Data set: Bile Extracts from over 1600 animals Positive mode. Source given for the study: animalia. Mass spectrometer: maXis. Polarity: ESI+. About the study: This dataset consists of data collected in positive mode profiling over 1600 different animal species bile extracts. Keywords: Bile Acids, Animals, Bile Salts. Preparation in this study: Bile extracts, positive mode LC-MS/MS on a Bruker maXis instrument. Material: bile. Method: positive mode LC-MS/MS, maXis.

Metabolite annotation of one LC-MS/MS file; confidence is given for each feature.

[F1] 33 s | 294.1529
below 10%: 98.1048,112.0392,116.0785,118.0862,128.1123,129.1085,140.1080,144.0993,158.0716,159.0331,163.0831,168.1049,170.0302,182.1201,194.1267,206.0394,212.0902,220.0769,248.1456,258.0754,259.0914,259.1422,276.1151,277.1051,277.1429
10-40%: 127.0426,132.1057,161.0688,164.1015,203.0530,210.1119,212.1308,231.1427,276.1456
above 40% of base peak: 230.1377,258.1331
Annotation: C12H24NO7+; most likely C12H23NO7 as [M+H]+. No structure assigned. Likely class: Carboxylic acids and derivatives.
Assigned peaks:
- 112.0392 = C5H6NO2+ loss of C7H18O5
- 118.0862 = C5H12NO2+ loss of C7H12O5
- 140.1080 = C8H14NO+ loss of C4H10O6
- 170.0302 = C3H8NO7+ loss of C9H16
- 210.1119 = C11H16NO3+ loss of CH8O4
- 230.1377 = C11H20NO4+ loss of CH2O2 + H2O
- 258.1331 = C12H20NO5+ loss of 2 H2O
- 276.1456 = C12H22NO6+ loss of H2O
Candidates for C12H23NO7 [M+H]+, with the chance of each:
- CC(C)CC(NC(C=O)C(O)C(O)C(O)CO)C(=O)O: 0.06
- CC(C)CC(NCC(=O)C(O)C(O)C(O)CO)C(=O)O: 0.05
- not listed: 0.89

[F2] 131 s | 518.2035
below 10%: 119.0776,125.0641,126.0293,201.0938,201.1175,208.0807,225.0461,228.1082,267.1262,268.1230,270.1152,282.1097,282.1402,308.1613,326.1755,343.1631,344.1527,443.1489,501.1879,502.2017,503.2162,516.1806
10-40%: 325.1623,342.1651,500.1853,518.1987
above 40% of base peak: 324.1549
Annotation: The ion is C26H32NO10+. Likely class: Phenanthrenes and derivatives.
Assigned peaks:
- 270.1152 = C16H16NO3+
- 326.1755 = C20H24NO3+ loss of C6H8O7
- 518.1987 = precursor

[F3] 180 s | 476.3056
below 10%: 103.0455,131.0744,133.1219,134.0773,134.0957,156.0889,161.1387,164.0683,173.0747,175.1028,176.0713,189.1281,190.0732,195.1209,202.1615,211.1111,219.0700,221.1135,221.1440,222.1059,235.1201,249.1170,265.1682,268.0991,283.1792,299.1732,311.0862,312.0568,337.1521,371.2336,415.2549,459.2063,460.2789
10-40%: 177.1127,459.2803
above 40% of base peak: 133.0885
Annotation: The ion is C20H46NO11+. Likely class: Organooxygen compounds.
Assigned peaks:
- 177.1127 = C8H17O4+
- 299.1732 = C12H27O8+ loss of C8H19NO3
- 459.2803 = C20H43O11+ loss of NH3

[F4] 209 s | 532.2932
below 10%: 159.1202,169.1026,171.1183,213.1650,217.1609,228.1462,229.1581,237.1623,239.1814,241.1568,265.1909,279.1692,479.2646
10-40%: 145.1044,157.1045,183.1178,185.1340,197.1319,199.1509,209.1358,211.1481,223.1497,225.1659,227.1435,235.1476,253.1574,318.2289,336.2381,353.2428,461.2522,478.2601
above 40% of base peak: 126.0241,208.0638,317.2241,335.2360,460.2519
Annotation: C26H46NO8S+; most likely C26H45NO8S as [M+H]+. No structure assigned. Likely class: Steroids and steroid derivatives.
Assigned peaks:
- 145.1044 = C8H17S+
- 157.1045 = C9H17S+
- 159.1202 = C9H19S+
- 169.1026 = C13H13+
- 171.1183 = C13H15+
- 183.1178 = C14H15+
- 185.1340 = C14H17+
- 197.1319 = C15H17+
- 199.1509 = C12H23S+
- 208.0638 = C7H14NO4S+
- 209.1358 = C13H21S+
- 211.1481 = C16H19+
- 213.1650 = C16H21+
- 223.1497 = C17H19+
- 227.1435 = C16H19O+
- 229.1581 = C16H21O+
- 235.1476 = C18H19+
- 237.1623 = C18H21+
- 253.1574 = C18H21O+
- 317.2241 = C24H29+
- 335.2360 = C24H31O+ loss of C2H15NO7S
- 460.2519 = C26H38NO4S+ loss of H8O4
Candidates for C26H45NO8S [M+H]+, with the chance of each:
- CC(CCC(=O)NCCS(=O)(=O)O)C1CCC2(O)C3C(O)CC4CC(O)CC(O)C4(C)C3CCC12C: 0.04
- CC(CCC(=O)NCCS(=O)(=O)O)C1CCC2C3C(O)C(O)C4CC(O)CCC4(C)C3CC(O)C12C (in silico): 0.03
- CC(CCC(=O)NCCS(=O)(=O)O)C1CCC2C3C(O)CC4CC(O)CC(O)C4(C)C3CC(O)C12C (in silico): 0.03
- not listed: 0.90

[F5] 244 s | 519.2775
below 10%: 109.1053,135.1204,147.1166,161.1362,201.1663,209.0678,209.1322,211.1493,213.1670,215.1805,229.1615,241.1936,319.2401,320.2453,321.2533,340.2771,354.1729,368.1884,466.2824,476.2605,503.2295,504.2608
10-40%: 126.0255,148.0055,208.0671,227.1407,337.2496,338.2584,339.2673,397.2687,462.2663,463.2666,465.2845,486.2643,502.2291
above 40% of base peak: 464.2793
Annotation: Unknown.
